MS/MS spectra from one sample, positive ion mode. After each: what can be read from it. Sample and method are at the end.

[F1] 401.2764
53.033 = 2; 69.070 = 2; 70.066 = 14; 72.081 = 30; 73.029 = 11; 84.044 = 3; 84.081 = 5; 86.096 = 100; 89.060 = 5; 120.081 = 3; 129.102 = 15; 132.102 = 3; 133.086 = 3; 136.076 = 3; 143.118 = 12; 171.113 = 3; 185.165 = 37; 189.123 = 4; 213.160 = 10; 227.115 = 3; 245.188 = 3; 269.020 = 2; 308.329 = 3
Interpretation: Ion C19H37N4O5+, likely [M+H]+ of C19H36N4O5; structure open. Likely class: Polypeptides. Elutes at 2.1 min.
Fragment ions: 70.066: C4H8N+ | 72.081: C4H10N+ | 73.029: C3H5O2+ | 84.081: C5H10N+ | 86.096: C5H12N+ | 129.102: C6H13N2O+ | 143.118: C7H15N2O+ | 185.165: C10H21N2O+ | 189.123: C8H17N2O3+ | 213.160: C11H21N2O2+ (C8H16N2O3 lost)

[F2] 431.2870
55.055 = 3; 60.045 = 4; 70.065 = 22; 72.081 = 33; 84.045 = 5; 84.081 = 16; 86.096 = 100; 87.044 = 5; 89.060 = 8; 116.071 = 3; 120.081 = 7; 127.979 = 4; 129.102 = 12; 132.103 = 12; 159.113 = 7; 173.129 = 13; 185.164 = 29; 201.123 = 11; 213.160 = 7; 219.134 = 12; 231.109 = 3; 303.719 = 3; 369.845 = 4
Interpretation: Ion C20H39N4O6+, likely [M+H]+ of C20H38N4O6; structure open. Likely class: Polypeptides. Elutes at 2.2 min.
Fragment ions: 70.065: C4H8N+ | 72.081: C4H10N+ | 84.045: C4H6NO+ | 84.081: C5H10N+ | 86.096: C5H12N+ | 87.044: C4H7O2+ | 89.060: C4H9O2+ | 120.081: C8H10N+ | 129.102: C6H13N2O+ | 132.103: C6H14NO2+ | 159.113: C7H15N2O2+ | 173.129: C8H17N2O2+ | 185.164: C10H21N2O+ | 201.123: C9H17N2O3+ | 213.160: C11H21N2O2+ | 219.134: C9H19N2O4+

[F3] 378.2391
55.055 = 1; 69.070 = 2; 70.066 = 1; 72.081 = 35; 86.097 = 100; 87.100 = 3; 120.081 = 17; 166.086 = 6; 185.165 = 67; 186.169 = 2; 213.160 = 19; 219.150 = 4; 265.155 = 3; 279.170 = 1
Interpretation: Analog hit: Leucylvaline | CC(C)CC(N)C(=O)NC(C(=O)O)C(C)C | [M+H]+ | delta +147.0684 | +C9H9NO. 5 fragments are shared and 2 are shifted. Likely C20H31N3O4, observed as [M+H]+. The link is tentative. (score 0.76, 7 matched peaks). Elutes at 2.2 min.
Fragment ions: 55.055: C4H7+ | 69.070: C5H9+ | 70.066: C4H8N+ | 72.081: C4H10N+ | 86.097: C5H12N+ | 185.165: C10H21N2O+ (C10H11NO3 lost) | 219.150: C13H19N2O+ (C7H13NO3 lost) | 265.155: C14H21N2O3+ (C6H11NO lost) | 279.170: C15H23N2O3+ (C5H9NO lost)

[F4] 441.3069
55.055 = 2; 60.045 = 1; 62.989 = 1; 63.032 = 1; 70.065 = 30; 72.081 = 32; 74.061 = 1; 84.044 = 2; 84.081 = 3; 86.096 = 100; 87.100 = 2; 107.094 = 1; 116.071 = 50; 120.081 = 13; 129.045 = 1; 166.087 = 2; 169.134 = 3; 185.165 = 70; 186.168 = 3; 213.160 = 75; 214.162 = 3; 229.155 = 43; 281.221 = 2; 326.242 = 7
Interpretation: Ion C22H41N4O5+, likely [M+H]+ of C22H40N4O5; structure open. Elutes at 2.2 min.
Fragment ions: 70.065: C4H8N+ | 72.081: C4H10N+ | 86.096: C5H12N+ | 116.071: C5H10NO2+ | 120.081: C8H10N+ | 185.165: C10H21N2O+ | 213.160: C11H21N2O2+ | 229.155: C11H21N2O3+

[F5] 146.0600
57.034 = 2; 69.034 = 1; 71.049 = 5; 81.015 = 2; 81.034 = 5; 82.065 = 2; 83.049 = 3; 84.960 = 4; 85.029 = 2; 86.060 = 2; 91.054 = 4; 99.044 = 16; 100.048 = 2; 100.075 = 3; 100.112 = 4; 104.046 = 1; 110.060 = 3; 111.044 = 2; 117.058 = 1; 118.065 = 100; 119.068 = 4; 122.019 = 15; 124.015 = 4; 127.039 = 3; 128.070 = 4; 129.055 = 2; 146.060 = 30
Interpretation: The ion is C9H8NO+. Elutes at 2.2 min.
Fragment ions: 81.034: C5H5O+ (C4H3N lost) | 91.054: C7H7+ (C2HNO lost) | 118.065: C8H8N+ (CO lost) | 146.060: C9H8NO+ precursor

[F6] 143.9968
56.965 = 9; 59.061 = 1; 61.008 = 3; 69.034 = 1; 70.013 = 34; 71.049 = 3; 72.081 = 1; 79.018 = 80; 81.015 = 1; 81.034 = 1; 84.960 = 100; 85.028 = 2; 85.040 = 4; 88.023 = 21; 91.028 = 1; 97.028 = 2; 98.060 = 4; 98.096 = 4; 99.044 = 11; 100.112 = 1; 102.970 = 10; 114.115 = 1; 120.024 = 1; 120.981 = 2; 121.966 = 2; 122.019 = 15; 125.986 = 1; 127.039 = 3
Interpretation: Unassigned. Elutes at 2.4 min.

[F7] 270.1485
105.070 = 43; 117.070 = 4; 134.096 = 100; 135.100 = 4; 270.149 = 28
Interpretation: Ion C17H20NO2+, likely [M+H]+ of C17H19NO2; structure open. Elutes at 2.4 min.
Candidates for C17H19NO2 [M+H]+, with the chance of each: 4-[2-(3-phenylprop-2-enylamino)ethyl]benzene-1,2-diol, Oc1ccc(CCNCC=Cc2ccccc2)cc1O 26% | 3-phenyl-2-(2-phenylethylamino)propanoic acid, O=C(O)C(Cc1ccccc1)NCCc1ccccc1 8% | 2-phenyl-3-(2-phenylethylamino)propanoic acid, O=C(O)C(CNCCc1ccccc1)c1ccccc1 7% | not listed 59%
Fragment ions: 105.070: C8H9+ (C9H11NO2 lost) | 134.096: C9H12N+ (C8H8O2 lost) | 270.149: C17H20NO2+ precursor

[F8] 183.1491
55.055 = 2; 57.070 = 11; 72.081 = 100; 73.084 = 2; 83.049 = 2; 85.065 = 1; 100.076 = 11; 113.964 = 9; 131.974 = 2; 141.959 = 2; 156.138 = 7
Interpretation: The ion is C10H19N2O+. Elutes at 2.5 min.
Fragment ions: 57.070: C4H9+ (C6H10N2O lost) | 72.081: C4H10N+ (C6H9NO lost) | 100.076: C5H10NO+ (C5H9N lost) | 156.138: C9H18NO+ (HCN lost)

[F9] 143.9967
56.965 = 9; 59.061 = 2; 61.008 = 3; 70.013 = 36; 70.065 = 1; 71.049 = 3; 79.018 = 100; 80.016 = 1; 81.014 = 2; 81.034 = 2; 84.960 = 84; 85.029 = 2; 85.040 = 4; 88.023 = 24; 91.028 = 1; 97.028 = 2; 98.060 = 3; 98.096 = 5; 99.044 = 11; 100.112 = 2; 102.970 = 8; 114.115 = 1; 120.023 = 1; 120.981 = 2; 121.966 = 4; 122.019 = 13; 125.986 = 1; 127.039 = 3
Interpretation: Unassigned. Elutes at 2.6 min.

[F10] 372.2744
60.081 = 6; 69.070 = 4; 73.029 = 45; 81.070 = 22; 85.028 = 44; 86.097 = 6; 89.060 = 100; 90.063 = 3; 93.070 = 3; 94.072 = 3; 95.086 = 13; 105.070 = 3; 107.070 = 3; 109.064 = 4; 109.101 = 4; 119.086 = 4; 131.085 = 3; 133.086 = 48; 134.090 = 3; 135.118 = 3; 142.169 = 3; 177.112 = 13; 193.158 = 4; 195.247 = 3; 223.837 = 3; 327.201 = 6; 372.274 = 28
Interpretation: Level 3: CAR 13:1;O | C20H37NO5 | [M+H]+. Elutes at 2.7 min.
Fragment ions: 60.081: C3H10N+ | 69.070: C5H9+ | 73.029: C3H5O2+ | 81.070: C6H9+ | 85.028: C4H5O2+ | 86.097: C5H12N+ | 95.086: C7H11+ | 372.274: C20H38NO5+ precursor

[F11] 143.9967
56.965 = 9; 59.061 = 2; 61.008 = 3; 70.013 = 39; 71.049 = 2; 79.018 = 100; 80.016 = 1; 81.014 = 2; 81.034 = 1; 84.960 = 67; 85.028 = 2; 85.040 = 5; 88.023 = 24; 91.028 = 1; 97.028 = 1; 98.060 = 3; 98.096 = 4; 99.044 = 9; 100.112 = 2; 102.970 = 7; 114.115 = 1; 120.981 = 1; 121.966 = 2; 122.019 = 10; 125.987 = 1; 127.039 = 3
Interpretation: Unknown. Elutes at 2.8 min.

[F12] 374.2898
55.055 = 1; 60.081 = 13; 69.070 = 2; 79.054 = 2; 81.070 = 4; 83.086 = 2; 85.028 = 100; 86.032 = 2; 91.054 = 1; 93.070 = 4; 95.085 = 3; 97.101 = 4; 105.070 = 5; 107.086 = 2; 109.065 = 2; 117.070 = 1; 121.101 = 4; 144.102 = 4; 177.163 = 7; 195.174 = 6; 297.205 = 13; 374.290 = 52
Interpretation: Fragments are those of a acylcarnitine. Mass fits CAR 13:0;O, C20H39NO5, as [M+H]+. The places of the oxygens and of any double bond are not determined. Elutes at 2.8 min.
Fragment ions: 60.081: C3H10N+ | 85.028: C4H5O2+ | 105.070: C8H9+ | 177.163: C13H21+ (C7H19NO5 lost) | 195.174: C13H23O+ (C7H17NO4 lost) | 297.205: C17H29O4+ (C3H11NO lost) | 374.290: C20H40NO5+ precursor

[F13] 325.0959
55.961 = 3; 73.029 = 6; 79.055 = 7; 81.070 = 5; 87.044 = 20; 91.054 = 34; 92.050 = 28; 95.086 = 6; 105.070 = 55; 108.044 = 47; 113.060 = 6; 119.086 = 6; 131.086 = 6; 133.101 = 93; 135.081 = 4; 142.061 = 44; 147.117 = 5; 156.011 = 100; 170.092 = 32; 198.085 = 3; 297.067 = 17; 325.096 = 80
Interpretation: Ion C13H17N4O4S+, likely [M+H]+ of C13H16N4O4S; structure open. Elutes at 2.9 min.
Fragment ions: 73.029: C3H5O2+ | 79.055: C6H7+ | 81.070: C6H9+ | 87.044: C4H7O2+ | 91.054: C7H7+ | 92.050: C6H6N+ | 95.086: C7H11+ | 105.070: C8H9+ | 108.044: C6H6NO+ | 113.060: C6H9O2+ | 119.086: C9H11+ | 131.086: C10H11+ (C3H6N4O4S lost) | 133.101: C10H13+ (C3H4N4O4S lost) | 135.081: C9H11O+ (C4H6N4O3S lost) | 142.061: C5H8N3O2+ (C8H9NO2S lost) | 147.117: C11H15+ (C2H2N4O4S lost) | 156.011: C6H6NO2S+ (C7H11N3O2 lost) | 170.092: C7H12N3O2+ (C6H5NO2S lost) | 297.067: C11H13N4O4S+ (C2H4 lost) | 325.096: C13H17N4O4S+ precursor

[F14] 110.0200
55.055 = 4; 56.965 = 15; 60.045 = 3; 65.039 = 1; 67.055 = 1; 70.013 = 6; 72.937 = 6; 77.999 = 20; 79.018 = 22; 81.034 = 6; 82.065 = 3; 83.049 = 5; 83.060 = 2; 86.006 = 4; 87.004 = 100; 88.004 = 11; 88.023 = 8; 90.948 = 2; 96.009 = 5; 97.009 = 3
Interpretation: Not annotated. Elutes at 2.9 min.

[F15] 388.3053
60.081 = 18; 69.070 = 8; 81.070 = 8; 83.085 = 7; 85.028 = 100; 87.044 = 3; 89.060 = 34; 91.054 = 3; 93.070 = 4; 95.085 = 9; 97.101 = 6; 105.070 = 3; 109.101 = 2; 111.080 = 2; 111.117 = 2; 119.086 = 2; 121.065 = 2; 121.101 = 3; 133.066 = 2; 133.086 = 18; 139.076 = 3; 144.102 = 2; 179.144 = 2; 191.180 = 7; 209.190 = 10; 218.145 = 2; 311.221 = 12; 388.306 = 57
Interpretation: [M+H]+ of CAR 14:0;O, C21H41NO5 (rule-based lipid annotation). Elutes at 3.0 min.
Fragment ions: 60.081: C3H10N+ | 69.070: C5H9+ | 81.070: C6H9+ | 83.085: C6H11+ | 85.028: C4H5O2+ | 95.085: C7H11+ | 97.101: C7H13+ | 191.180: C14H23+ (C7H19NO5 lost) | 209.190: C14H25O+ (C7H17NO4 lost) | 311.221: C18H31O4+ (C3H11NO lost) | 388.306: C21H42NO5+ precursor

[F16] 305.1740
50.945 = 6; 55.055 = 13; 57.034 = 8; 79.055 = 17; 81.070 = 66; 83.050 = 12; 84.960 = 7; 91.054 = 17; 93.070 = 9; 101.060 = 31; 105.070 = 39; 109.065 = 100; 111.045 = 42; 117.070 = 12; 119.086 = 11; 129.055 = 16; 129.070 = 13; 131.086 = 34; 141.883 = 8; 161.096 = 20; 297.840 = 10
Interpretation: The ion is C18H25O4+. Elutes at 3.0 min.
Fragment ions: 55.055: C4H7+ | 57.034: C3H5O+ | 79.055: C6H7+ | 81.070: C6H9+ | 83.050: C5H7O+ | 91.054: C7H7+ | 93.070: C7H9+ | 101.060: C5H9O2+ | 105.070: C8H9+ | 109.065: C7H9O+ (C11H16O3 lost) | 111.045: C6H7O2+ (C12H18O2 lost) | 117.070: C9H9+ (C9H16O4 lost) | 119.086: C9H11+ (C9H14O4 lost) | 129.055: C6H9O3+ (C12H16O lost) | 129.070: C10H9+ (C8H16O4 lost) | 131.086: C10H11+ (C8H14O4 lost) | 161.096: C11H13O+ (C7H12O3 lost)

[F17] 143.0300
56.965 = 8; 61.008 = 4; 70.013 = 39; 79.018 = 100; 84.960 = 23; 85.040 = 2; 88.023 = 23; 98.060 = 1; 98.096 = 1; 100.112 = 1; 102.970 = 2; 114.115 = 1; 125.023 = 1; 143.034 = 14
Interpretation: No confident match or formula. Elutes at 3.0 min.

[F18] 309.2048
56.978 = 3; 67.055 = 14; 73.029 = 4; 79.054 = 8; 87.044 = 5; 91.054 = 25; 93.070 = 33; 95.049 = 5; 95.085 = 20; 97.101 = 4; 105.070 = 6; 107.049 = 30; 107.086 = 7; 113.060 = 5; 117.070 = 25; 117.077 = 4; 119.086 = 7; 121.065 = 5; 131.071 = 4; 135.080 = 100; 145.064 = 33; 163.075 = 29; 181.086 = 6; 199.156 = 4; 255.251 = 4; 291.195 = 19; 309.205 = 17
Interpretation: The ion is C18H29O4+. Elutes at 3.2 min.
Fragment ions: 67.055: C5H7+ | 79.054: C6H7+ | 87.044: C4H7O2+ | 91.054: C7H7+ | 93.070: C7H9+ | 95.049: C6H7O+ | 95.085: C7H11+ | 105.070: C8H9+ | 107.049: C7H7O+ | 107.086: C8H11+ | 113.060: C6H9O2+ (C12H20O2 lost) | 117.070: C9H9+ (C9H20O4 lost) | 119.086: C9H11+ (C9H18O4 lost) | 121.065: C8H9O+ (C10H20O3 lost) | 131.071: C6H11O3+ (C12H18O lost) | 135.080: C9H11O+ (C9H18O3 lost) | 145.064: C10H9O+ (C8H20O3 lost) | 163.075: C10H11O2+ (C8H18O2 lost) | 181.086: C10H13O3+ (C8H16O lost) | 291.195: C18H27O3+ (H2O lost) | 309.205: C18H29O4+ precursor

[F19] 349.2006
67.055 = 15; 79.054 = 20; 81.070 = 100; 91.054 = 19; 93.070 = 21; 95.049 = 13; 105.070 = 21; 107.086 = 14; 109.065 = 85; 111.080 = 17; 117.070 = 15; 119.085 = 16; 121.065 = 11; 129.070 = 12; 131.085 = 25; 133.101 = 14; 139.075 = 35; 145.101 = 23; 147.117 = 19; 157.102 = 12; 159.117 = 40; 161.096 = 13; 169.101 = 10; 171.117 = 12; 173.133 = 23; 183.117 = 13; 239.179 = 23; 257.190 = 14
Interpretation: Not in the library, but it fragments like 7-hydroxy-1,4a-dimethyl-9-oxo-7-propan-2-yl-2,3,4,4b,5,6,10,10a-octahydrophenanthrene-1-carboxylic acid (CC(C)C1(O)C=C2C(=O)CC3C(C)(C(=O)O)CCCC3(C)C2CC1) offset by +13.9793 = +O -H2. (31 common, 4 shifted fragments) Formula C20H28O5, [M+H]+. The scaffold is a hypothesis. Elutes at 3.2 min.
Fragment ions: 67.055: C5H7+ | 79.054: C6H7+ | 81.070: C6H9+ | 91.054: C7H7+ | 93.070: C7H9+ | 95.049: C6H7O+ | 105.070: C8H9+ | 107.086: C8H11+ | 109.065: C7H9O+ | 117.070: C9H9+ | 119.085: C9H11+ | 121.065: C8H9O+ | 129.070: C10H9+ | 131.085: C10H11+ | 133.101: C10H13+ | 145.101: C11H13+ | 147.117: C11H15+ | 157.102: C12H13+ (C8H16O5 lost) | 159.117: C12H15+ (C8H14O5 lost) | 161.096: C11H13O+ (C9H16O4 lost) | 169.101: C13H13+ (C7H16O5 lost) | 171.117: C13H15+ (C7H14O5 lost) | 173.133: C13H17+ (C7H12O5 lost) | 183.117: C14H15+ (C6H14O5 lost)

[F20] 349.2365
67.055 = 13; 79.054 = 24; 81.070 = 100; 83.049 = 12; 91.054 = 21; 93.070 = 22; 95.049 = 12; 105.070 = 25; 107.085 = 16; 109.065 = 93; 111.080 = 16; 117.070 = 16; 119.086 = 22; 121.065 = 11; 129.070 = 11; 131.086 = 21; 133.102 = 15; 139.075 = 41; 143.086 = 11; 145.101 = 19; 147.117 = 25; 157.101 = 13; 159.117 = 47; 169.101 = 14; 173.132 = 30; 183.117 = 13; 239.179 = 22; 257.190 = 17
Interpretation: Ion C21H33O4+, likely [M+H]+ of C21H32O4; structure open. Elutes at 3.3 min.
Fragment ions: 67.055: C5H7+ | 79.054: C6H7+ | 81.070: C6H9+ | 83.049: C5H7O+ | 91.054: C7H7+ | 93.070: C7H9+ | 95.049: C6H7O+ | 105.070: C8H9+ | 107.085: C8H11+ | 109.065: C7H9O+ | 111.080: C7H11O+ | 117.070: C9H9+ | 119.086: C9H11+ | 121.065: C8H9O+ | 129.070: C10H9+ | 131.086: C10H11+ | 133.102: C10H13+ | 139.075: C8H11O2+ | 143.086: C11H11+ | 145.101: C11H13+ | 147.117: C11H15+ | 157.101: C12H13+ (C9H20O4 lost) | 159.117: C12H15+ (C9H18O4 lost) | 169.101: C13H13+ (C8H20O4 lost) | 173.132: C13H17+ (C8H16O4 lost) | 183.117: C14H15+ (C7H18O4 lost) | 239.179: C18H23+ (C3H10O4 lost) | 257.190: C18H25O+ (C3H8O3 lost)

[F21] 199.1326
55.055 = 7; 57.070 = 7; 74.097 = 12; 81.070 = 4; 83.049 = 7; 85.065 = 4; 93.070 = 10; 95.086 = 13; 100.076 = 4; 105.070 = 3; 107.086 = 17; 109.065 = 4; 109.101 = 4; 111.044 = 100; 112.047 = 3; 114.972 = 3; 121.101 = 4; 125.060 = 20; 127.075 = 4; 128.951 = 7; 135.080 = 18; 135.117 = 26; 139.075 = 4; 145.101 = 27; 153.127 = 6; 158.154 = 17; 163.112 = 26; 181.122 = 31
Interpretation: The ion is C11H19O3+. Elutes at 3.3 min.
Fragment ions: 55.055: C4H7+ (C7H12O3 lost) | 57.070: C4H9+ (C7H10O3 lost) | 81.070: C6H9+ (C5H10O3 lost) | 83.049: C5H7O+ (C6H12O2 lost) | 85.065: C5H9O+ (C6H10O2 lost) | 93.070: C7H9+ (C4H10O3 lost) | 95.086: C7H11+ (C4H8O3 lost) | 107.086: C8H11+ (C3H8O3 lost) | 111.044: C6H7O2+ (C5H12O lost) | 125.060: C7H9O2+ (C4H10O lost) | 135.080: C9H11O+ (C2H8O2 lost) | 135.117: C10H15+ (CH2O2 + H2O lost) | 139.075: C8H11O2+ (C3H8O lost) | 145.101: C11H13+ (3 H2O lost) | 153.127: C10H17O+ (CH2O2 lost) | 163.112: C11H15O+ (2 H2O lost) | 181.122: C11H17O2+ (H2O lost)

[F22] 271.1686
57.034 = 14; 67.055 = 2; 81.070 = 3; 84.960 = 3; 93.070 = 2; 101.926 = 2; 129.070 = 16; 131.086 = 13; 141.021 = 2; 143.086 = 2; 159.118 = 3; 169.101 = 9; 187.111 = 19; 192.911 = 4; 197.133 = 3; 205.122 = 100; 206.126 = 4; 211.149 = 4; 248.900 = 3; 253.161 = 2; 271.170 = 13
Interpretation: The ion is C18H23O2+. Elutes at 3.3 min.
Fragment ions: 57.034: C3H5O+ | 129.070: C10H9+ (C8H14O2 lost) | 131.086: C10H11+ (C8H12O2 lost) | 169.101: C13H13+ (C5H10O2 lost) | 187.111: C13H15O+ (C5H8O lost) | 205.122: C13H17O2+ (C5H6 lost) | 271.170: C18H23O2+ precursor

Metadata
Source given for the study: environmental samples
Mass spectrometer: Q Exactive
Preparation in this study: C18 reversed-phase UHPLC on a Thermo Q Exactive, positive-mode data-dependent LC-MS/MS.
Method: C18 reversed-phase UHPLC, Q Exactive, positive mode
Dataset: EMP 500 Metabolomics
Repository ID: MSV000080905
